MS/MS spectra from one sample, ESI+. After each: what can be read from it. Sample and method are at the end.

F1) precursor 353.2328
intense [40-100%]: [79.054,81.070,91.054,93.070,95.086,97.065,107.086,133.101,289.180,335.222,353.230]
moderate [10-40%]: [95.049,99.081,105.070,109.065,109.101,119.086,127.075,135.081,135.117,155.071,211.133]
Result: No annotation. RT = 11.4 min

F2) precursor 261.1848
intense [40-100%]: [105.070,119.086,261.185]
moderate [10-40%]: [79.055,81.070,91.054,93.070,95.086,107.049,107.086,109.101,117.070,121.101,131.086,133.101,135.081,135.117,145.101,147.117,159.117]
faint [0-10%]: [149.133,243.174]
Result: The ion is C17H25O2+. RT = 11.0 min.
Peak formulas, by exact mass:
- 261.185 C17H25O2+ (precursor)
- 243.174 C17H23O+ (H2O lost)
- 159.117 C12H15+
- 149.133 C11H17+
- 147.117 C11H15+
- 145.101 C11H13+
- 135.117 C10H15+
- 135.081 C9H11O+
- 133.101 C10H13+
- 131.086 C10H11+
- 121.101 C9H13+
- 119.086 C9H11+
- 117.070 C9H9+
- 109.101 C8H13+
- 107.086 C8H11+
- 107.049 C7H7O+
- 105.070 C8H9+
- 95.086 C7H11+
- 93.070 C7H9+
- 91.054 C7H7+
- 81.070 C6H9+
- 79.055 C6H7+

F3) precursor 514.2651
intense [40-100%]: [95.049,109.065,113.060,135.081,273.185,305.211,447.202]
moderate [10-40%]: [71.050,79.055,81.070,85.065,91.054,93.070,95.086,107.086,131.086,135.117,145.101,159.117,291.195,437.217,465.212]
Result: Likely formula C25H36O10 ([M+NH4]+, ion C25H40NO10+). RT = 11.3 min.
Peak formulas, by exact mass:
- 465.212 C24H33O9+ (CH7NO lost)
- 447.202 C24H31O8+ (CH9NO2 lost)
- 437.217 C23H33O8+ (C2H7NO2 lost)
- 305.211 C19H29O3+
- 291.195 C18H27O3+
- 273.185 C18H25O2+
- 159.117 C12H15+
- 145.101 C11H13+
- 135.117 C10H15+
- 135.081 C9H11O+
- 131.086 C10H11+
- 113.060 C6H9O2+
- 109.065 C7H9O+
- 107.086 C8H11+
- 95.086 C7H11+
- 95.049 C6H7O+
- 93.070 C7H9+
- 91.054 C7H7+
- 85.065 C5H9O+
- 81.070 C6H9+
- 79.055 C6H7+
- 71.050 C4H7O+

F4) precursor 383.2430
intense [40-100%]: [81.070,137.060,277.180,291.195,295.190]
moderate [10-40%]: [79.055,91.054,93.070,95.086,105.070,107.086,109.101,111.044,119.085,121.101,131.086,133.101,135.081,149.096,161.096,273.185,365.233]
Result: The ion is C21H35O6+. RT = 11.0 min.
Peak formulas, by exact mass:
- 365.233 C21H33O5+ (H2O lost)
- 295.190 C17H27O4+ (C4H8O2 lost)
- 291.195 C18H27O3+ (C3H8O3 lost)
- 277.180 C17H25O3+
- 273.185 C18H25O2+
- 161.096 C11H13O+
- 149.096 C10H13O+
- 137.060 C8H9O2+
- 135.081 C9H11O+
- 133.101 C10H13+
- 131.086 C10H11+
- 121.101 C9H13+
- 119.085 C9H11+
- 111.044 C6H7O2+
- 109.101 C8H13+
- 107.086 C8H11+
- 105.070 C8H9+
- 95.086 C7H11+
- 93.070 C7H9+
- 91.054 C7H7+
- 81.070 C6H9+
- 79.055 C6H7+

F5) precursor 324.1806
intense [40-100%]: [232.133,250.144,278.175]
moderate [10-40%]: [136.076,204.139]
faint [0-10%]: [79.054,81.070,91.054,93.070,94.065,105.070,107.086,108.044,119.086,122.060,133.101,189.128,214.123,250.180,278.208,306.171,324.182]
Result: Likely formula C17H25NO5 ([M+H]+, ion C17H26NO5+). RT = 10.9 min.
Peak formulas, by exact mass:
- 324.182 C17H26NO5+ (precursor)
- 306.171 C17H24NO4+ (H2O lost)
- 278.175 C16H24NO3+ (CH2O2 lost)
- 250.180 C15H24NO2+ (C2H2O3 lost)
- 250.144 C14H20NO3+ (C3H6O2 lost)
- 232.133 C14H18NO2+ (C3H8O3 lost)
- 214.123 C14H16NO+
- 204.139 C13H18NO+
- 189.128 C13H17O+
- 136.076 C8H10NO+
- 133.101 C10H13+
- 122.060 C7H8NO+
- 119.086 C9H11+
- 108.044 C6H6NO+
- 107.086 C8H11+
- 105.070 C8H9+
- 94.065 C6H8N+
- 93.070 C7H9+
- 91.054 C7H7+
- 81.070 C6H9+
- 79.054 C6H7+

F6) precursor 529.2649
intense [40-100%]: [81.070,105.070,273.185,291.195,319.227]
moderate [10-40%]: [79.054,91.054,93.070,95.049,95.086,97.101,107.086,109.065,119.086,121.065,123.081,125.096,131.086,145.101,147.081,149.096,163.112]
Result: The ion is C26H41O11+. RT = 11.0 min.
Peak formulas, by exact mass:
- 319.227 C20H31O3+
- 291.195 C18H27O3+
- 273.185 C18H25O2+
- 163.112 C11H15O+
- 149.096 C10H13O+
- 147.081 C10H11O+
- 145.101 C11H13+
- 131.086 C10H11+
- 125.096 C8H13O+
- 123.081 C8H11O+
- 121.065 C8H9O+
- 119.086 C9H11+
- 109.065 C7H9O+
- 107.086 C8H11+
- 105.070 C8H9+
- 97.101 C7H13+
- 95.086 C7H11+
- 95.049 C6H7O+
- 93.070 C7H9+
- 91.054 C7H7+
- 81.070 C6H9+
- 79.054 C6H7+

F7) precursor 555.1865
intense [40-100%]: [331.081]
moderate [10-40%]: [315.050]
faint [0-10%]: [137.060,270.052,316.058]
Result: Ion C29H31O11+; neutral C29H30O11, RDBE 15; structure open. RT = 10.7 min.
Peak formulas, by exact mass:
- 331.081 C17H15O7+
- 315.050 C16H11O7+
- 137.060 C8H9O2+

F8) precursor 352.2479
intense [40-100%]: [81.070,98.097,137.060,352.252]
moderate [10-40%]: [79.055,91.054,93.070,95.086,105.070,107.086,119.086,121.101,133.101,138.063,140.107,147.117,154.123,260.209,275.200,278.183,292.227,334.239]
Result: No annotation. RT = 11.1 min

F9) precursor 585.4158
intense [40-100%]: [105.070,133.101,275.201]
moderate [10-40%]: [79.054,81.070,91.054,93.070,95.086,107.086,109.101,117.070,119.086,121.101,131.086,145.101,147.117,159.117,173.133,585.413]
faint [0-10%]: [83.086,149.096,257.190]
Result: The ion is C36H57O6+. RT = 11.1 min.
Peak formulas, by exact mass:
- 585.413 C36H57O6+ (precursor)
- 275.201 C18H27O2+
- 257.190 C18H25O+
- 173.133 C13H17+
- 159.117 C12H15+
- 149.096 C10H13O+
- 147.117 C11H15+
- 145.101 C11H13+
- 133.101 C10H13+
- 131.086 C10H11+
- 121.101 C9H13+
- 119.086 C9H11+
- 117.070 C9H9+
- 109.101 C8H13+
- 107.086 C8H11+
- 105.070 C8H9+
- 95.086 C7H11+
- 93.070 C7H9+
- 91.054 C7H7+
- 83.086 C6H11+
- 81.070 C6H9+
- 79.054 C6H7+

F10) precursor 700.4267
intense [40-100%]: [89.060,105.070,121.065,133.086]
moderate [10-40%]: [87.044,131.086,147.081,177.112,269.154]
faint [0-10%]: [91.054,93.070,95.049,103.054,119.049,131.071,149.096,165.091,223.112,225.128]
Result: Likely formula C36H58O12 ([M+NH4]+, ion C36H62NO12+). RT = 11.2 min.
Peak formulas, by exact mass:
- 269.154 C18H21O2+
- 225.128 C16H17O+
- 223.112 C16H15O+
- 177.112 C8H17O4+
- 165.091 C10H13O2+
- 149.096 C10H13O+
- 147.081 C10H11O+
- 133.086 C6H13O3+
- 131.086 C10H11+
- 131.071 C6H11O3+
- 121.065 C8H9O+
- 119.049 C8H7O+
- 105.070 C8H9+
- 103.054 C8H7+
- 95.049 C6H7O+
- 93.070 C7H9+
- 91.054 C7H7+
- 89.060 C4H9O2+
- 87.044 C4H7O2+

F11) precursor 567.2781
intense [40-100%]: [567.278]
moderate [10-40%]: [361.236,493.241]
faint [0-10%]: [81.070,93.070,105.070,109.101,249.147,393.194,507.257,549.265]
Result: Likely formula C27H44O11 ([M+Na]+, ion C27H44NaO11+). RT = 11.1 min.
Peak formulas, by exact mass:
- 567.278 C27H44NaO11+ (precursor)
- 507.257 C25H40NaO9+ (C2H4O2 lost)
- 493.241 C24H38NaO9+ (C3H6O2 lost)
- 361.236 C20H34NaO4+
- 249.147 C13H22NaO3+
- 109.101 C8H13+
- 105.070 C8H9+
- 93.070 C7H9+
- 81.070 C6H9+

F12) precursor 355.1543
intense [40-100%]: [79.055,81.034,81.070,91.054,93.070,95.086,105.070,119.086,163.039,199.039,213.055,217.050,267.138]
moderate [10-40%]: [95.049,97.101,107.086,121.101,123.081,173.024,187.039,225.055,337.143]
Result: Ion formula probably C21H23O5+. RT = 11.3 min.
Peak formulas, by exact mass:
- 337.143 C21H21O4+ (H2O lost)
- 267.138 C18H19O2+ (C3H4O3 lost)
- 225.055 C14H9O3+
- 217.050 C12H9O4+
- 213.055 C13H9O3+
- 199.039 C12H7O3+
- 187.039 C11H7O3+
- 163.039 C9H7O3+
- 123.081 C8H11O+
- 121.101 C9H13+
- 119.086 C9H11+
- 107.086 C8H11+
- 105.070 C8H9+
- 97.101 C7H13+
- 95.086 C7H11+
- 95.049 C6H7O+
- 93.070 C7H9+
- 91.054 C7H7+
- 81.070 C6H9+
- 81.034 C5H5O+
- 79.055 C6H7+

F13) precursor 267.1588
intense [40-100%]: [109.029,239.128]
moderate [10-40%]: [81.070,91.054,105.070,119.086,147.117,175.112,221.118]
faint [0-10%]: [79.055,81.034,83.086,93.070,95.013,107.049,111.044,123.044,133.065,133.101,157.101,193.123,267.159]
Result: Likely formula C15H22O4 ([M+H]+, ion C15H23O4+). Likely class: Fatty Acyls. RT = 11.2 min.
Candidates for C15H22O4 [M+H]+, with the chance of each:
- CCOC(=O)CCCCCCCc1ccc(C=O)o1 (in silico): 0.15
- something else: 0.85
Peak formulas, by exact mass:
- 267.159 C15H23O4+ (precursor)
- 239.128 C13H19O4+ (C2H4 lost)
- 221.118 C13H17O3+ (C2H6O lost)
- 193.123 C12H17O2+ (C3H6O2 lost)
- 175.112 C12H15O+ (C3H8O3 lost)
- 157.101 C12H13+
- 147.117 C11H15+
- 133.101 C10H13+
- 133.065 C9H9O+
- 123.044 C7H7O2+
- 119.086 C9H11+
- 111.044 C6H7O2+
- 109.029 C6H5O2+
- 107.049 C7H7O+
- 105.070 C8H9+
- 95.013 C5H3O2+
- 93.070 C7H9+
- 91.054 C7H7+
- 83.086 C6H11+
- 81.070 C6H9+
- 81.034 C5H5O+
- 79.055 C6H7+

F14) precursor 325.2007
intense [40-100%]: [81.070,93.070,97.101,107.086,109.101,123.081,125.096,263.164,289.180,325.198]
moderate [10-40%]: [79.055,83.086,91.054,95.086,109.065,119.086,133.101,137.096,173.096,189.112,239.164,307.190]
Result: No confident match or formula. RT = 11.0 min

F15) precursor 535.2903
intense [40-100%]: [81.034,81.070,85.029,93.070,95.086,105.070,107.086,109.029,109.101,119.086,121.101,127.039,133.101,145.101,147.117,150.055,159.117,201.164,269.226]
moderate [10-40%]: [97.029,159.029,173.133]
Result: The ion is C29H43O9+. Likely class: Prenol lipids. RT = 10.8 min.
Peak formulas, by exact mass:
- 269.226 C20H29+
- 201.164 C15H21+
- 173.133 C13H17+
- 159.117 C12H15+
- 159.029 C6H7O5+
- 147.117 C11H15+
- 145.101 C11H13+
- 133.101 C10H13+
- 127.039 C6H7O3+
- 121.101 C9H13+
- 119.086 C9H11+
- 109.101 C8H13+
- 109.029 C6H5O2+
- 107.086 C8H11+
- 105.070 C8H9+
- 97.029 C5H5O2+
- 95.086 C7H11+
- 93.070 C7H9+
- 85.029 C4H5O2+
- 81.070 C6H9+
- 81.034 C5H5O+

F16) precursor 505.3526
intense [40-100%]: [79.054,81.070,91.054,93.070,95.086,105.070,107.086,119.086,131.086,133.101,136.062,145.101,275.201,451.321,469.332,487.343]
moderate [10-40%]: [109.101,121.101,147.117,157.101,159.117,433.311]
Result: The ion is C30H49O6+. RT = 11.2 min.
Peak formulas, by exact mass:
- 487.343 C30H47O5+ (H2O lost)
- 469.332 C30H45O4+ (2 H2O lost)
- 451.321 C30H43O3+ (3 H2O lost)
- 433.311 C30H41O2+ (H8O4 lost)
- 275.201 C18H27O2+
- 159.117 C12H15+
- 157.101 C12H13+
- 147.117 C11H15+
- 145.101 C11H13+
- 133.101 C10H13+
- 131.086 C10H11+
- 121.101 C9H13+
- 119.086 C9H11+
- 109.101 C8H13+
- 107.086 C8H11+
- 105.070 C8H9+
- 95.086 C7H11+
- 93.070 C7H9+
- 91.054 C7H7+
- 81.070 C6H9+
- 79.054 C6H7+

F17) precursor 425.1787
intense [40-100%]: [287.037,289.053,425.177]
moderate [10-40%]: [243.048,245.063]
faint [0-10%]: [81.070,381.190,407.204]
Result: Likely formula C19H30O9 ([M+Na]+, ion C19H30NaO9+). RT = 10.7 min.
Candidates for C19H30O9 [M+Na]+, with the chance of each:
- C=CC(C)(CCC=C(C)C)OC1OC(COC(=O)CC(=O)O)C(O)C(O)C1O: 0.49
- CC(C)=CCCC(C)=CCOC1OC(COC(=O)CC(=O)O)C(O)C(O)C1O: 0.18
- something else: 0.33
Peak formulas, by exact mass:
- 425.177 C19H30NaO9+ (precursor)
- 381.190 C18H30NaO7+ (CO2 lost)
- 289.053 C9H14NaO9+
- 287.037 C9H12NaO9+
- 245.063 C8H14NaO7+
- 243.048 C8H12NaO7+
- 81.070 C6H9+

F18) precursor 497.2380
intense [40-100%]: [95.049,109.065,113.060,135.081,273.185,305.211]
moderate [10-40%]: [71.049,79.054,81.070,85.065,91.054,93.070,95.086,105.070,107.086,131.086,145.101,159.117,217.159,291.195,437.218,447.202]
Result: The ion is C25H37O10+. RT = 11.3 min.
Peak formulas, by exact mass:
- 447.202 C24H31O8+ (CH6O2 lost)
- 437.218 C23H33O8+ (C2H4O2 lost)
- 305.211 C19H29O3+
- 291.195 C18H27O3+
- 273.185 C18H25O2+
- 217.159 C15H21O+
- 159.117 C12H15+
- 145.101 C11H13+
- 135.081 C9H11O+
- 131.086 C10H11+
- 113.060 C6H9O2+
- 109.065 C7H9O+
- 107.086 C8H11+
- 105.070 C8H9+
- 95.086 C7H11+
- 95.049 C6H7O+
- 93.070 C7H9+
- 91.054 C7H7+
- 85.065 C5H9O+
- 81.070 C6H9+
- 79.054 C6H7+
- 71.049 C4H7O+

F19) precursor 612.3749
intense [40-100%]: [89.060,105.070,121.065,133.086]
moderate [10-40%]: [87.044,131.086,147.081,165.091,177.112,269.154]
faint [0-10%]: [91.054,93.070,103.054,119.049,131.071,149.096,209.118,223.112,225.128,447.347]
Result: Likely formula C32H50O10 ([M+NH4]+, ion C32H54NO10+). RT = 11.2 min.
Candidates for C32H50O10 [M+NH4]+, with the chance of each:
- CC(c1ccccc1)c1ccc(OCCOCCOCCOCCOCCOCCOCCOCCOCCO)cc1 (in silico): 0.09
- OCCOCCOCCOCCOCCOCCOCCOCCOCCOc1ccccc1CCc1ccccc1 (in silico): 0.03
- something else: 0.88
Peak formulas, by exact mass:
- 447.347 C28H47O4+
- 269.154 C18H21O2+
- 225.128 C16H17O+
- 223.112 C16H15O+
- 209.118 C12H17O3+
- 177.112 C8H17O4+
- 165.091 C10H13O2+
- 149.096 C10H13O+
- 147.081 C10H11O+
- 133.086 C6H13O3+
- 131.086 C10H11+
- 131.071 C6H11O3+
- 121.065 C8H9O+
- 119.049 C8H7O+
- 105.070 C8H9+
- 103.054 C8H7+
- 93.070 C7H9+
- 91.054 C7H7+
- 89.060 C4H9O2+
- 87.044 C4H7O2+

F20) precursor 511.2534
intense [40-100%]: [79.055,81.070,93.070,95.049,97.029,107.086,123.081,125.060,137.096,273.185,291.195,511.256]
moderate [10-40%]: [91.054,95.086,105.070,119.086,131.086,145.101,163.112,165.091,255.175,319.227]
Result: The ion is C26H39O10+. RT = 10.9 min.
Peak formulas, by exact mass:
- 511.256 C26H39O10+ (precursor)
- 319.227 C20H31O3+
- 291.195 C18H27O3+
- 273.185 C18H25O2+
- 255.175 C18H23O+
- 165.091 C10H13O2+
- 163.112 C11H15O+
- 145.101 C11H13+
- 137.096 C9H13O+
- 131.086 C10H11+
- 125.060 C7H9O2+
- 123.081 C8H11O+
- 119.086 C9H11+
- 107.086 C8H11+
- 105.070 C8H9+
- 97.029 C5H5O2+
- 95.086 C7H11+
- 95.049 C6H7O+
- 93.070 C7H9+
- 91.054 C7H7+
- 81.070 C6H9+
- 79.055 C6H7+

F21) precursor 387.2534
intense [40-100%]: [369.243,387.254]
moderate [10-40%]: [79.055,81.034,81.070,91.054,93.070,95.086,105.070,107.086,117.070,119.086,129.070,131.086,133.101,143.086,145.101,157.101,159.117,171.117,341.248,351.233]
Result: The ion is C24H35O4+. RT = 11.0 min.
Peak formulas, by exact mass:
- 387.254 C24H35O4+ (precursor)
- 369.243 C24H33O3+ (H2O lost)
- 351.233 C24H31O2+ (2 H2O lost)
- 341.248 C23H33O2+ (CH2O2 lost)
- 171.117 C13H15+
- 159.117 C12H15+
- 157.101 C12H13+
- 145.101 C11H13+
- 143.086 C11H11+
- 133.101 C10H13+
- 131.086 C10H11+
- 129.070 C10H9+
- 119.086 C9H11+
- 117.070 C9H9+
- 107.086 C8H11+
- 105.070 C8H9+
- 95.086 C7H11+
- 93.070 C7H9+
- 91.054 C7H7+
- 81.070 C6H9+
- 81.034 C5H5O+
- 79.055 C6H7+

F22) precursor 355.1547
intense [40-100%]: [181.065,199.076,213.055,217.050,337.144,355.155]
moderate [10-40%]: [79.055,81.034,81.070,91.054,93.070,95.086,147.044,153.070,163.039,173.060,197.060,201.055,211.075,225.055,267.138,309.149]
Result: The ion is C21H23O5+. RT = 10.9 min.
Peak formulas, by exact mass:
- 355.155 C21H23O5+ (precursor)
- 337.144 C21H21O4+ (H2O lost)
- 309.149 C20H21O3+ (CH2O2 lost)
- 267.138 C18H19O2+ (C3H4O3 lost)
- 225.055 C14H9O3+
- 217.050 C12H9O4+
- 213.055 C13H9O3+
- 211.075 C14H11O2+
- 201.055 C12H9O3+
- 199.076 C13H11O2+
- 197.060 C13H9O2+
- 181.065 C13H9O+
- 173.060 C11H9O2+
- 163.039 C9H7O3+
- 153.070 C12H9+
- 147.044 C9H7O2+
- 95.086 C7H11+
- 93.070 C7H9+
- 91.054 C7H7+
- 81.070 C6H9+
- 81.034 C5H5O+
- 79.055 C6H7+

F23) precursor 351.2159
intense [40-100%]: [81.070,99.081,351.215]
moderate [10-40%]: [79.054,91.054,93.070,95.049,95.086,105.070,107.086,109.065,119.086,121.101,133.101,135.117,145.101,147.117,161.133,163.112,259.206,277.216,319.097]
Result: No annotation. RT = 10.9 min

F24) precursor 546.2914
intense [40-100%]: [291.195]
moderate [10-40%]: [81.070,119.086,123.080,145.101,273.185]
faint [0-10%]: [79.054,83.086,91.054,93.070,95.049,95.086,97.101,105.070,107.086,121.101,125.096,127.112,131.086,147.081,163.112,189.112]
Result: Likely formula C26H40O11 ([M+NH4]+, ion C26H44NO11+). RT = 10.8 min.
Peak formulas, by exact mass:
- 291.195 C18H27O3+
- 273.185 C18H25O2+
- 189.112 C9H17O4+
- 163.112 C11H15O+
- 147.081 C10H11O+
- 145.101 C11H13+
- 131.086 C10H11+
- 127.112 C8H15O+
- 125.096 C8H13O+
- 123.080 C8H11O+
- 121.101 C9H13+
- 119.086 C9H11+
- 107.086 C8H11+
- 105.070 C8H9+
- 97.101 C7H13+
- 95.086 C7H11+
- 95.049 C6H7O+
- 93.070 C7H9+
- 91.054 C7H7+
- 83.086 C6H11+
- 81.070 C6H9+
- 79.054 C6H7+

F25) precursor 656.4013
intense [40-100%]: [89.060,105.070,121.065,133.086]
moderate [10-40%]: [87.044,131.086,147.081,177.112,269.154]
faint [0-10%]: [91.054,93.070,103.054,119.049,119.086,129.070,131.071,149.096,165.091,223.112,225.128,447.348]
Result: Likely formula C34H54O11 ([M+NH4]+, ion C34H58NO11+). RT = 11.2 min.
Candidates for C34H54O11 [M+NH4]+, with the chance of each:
- CC(c1ccccc1)c1ccc(OCCOCCOCCOCCOCCOCCOCCOCCOCCOCCO)cc1 (in silico): 0.08
- CC(c1ccccc1)c1ccccc1OCCOCCOCCOCCOCCOCCOCCOCCOCCOCCO (in silico): 0.03
- something else: 0.89
Peak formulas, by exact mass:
- 447.348 C28H47O4+
- 269.154 C18H21O2+
- 225.128 C16H17O+
- 223.112 C16H15O+
- 177.112 C8H17O4+
- 165.091 C10H13O2+
- 149.096 C10H13O+
- 147.081 C10H11O+
- 133.086 C6H13O3+
- 131.086 C10H11+
- 131.071 C6H11O3+
- 129.070 C10H9+
- 121.065 C8H9O+
- 119.086 C9H11+
- 119.049 C8H7O+
- 105.070 C8H9+
- 103.054 C8H7+
- 93.070 C7H9+
- 91.054 C7H7+
- 89.060 C4H9O2+
- 87.044 C4H7O2+

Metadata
Source given for the study: Solanum lycopersicum
Acquired on: Q Exactive
Sample: extract: methanol-water (1:1); method: Scherzo column, positive ESI, Q Exactive
Study: Tomato Endophyte Positive Mode
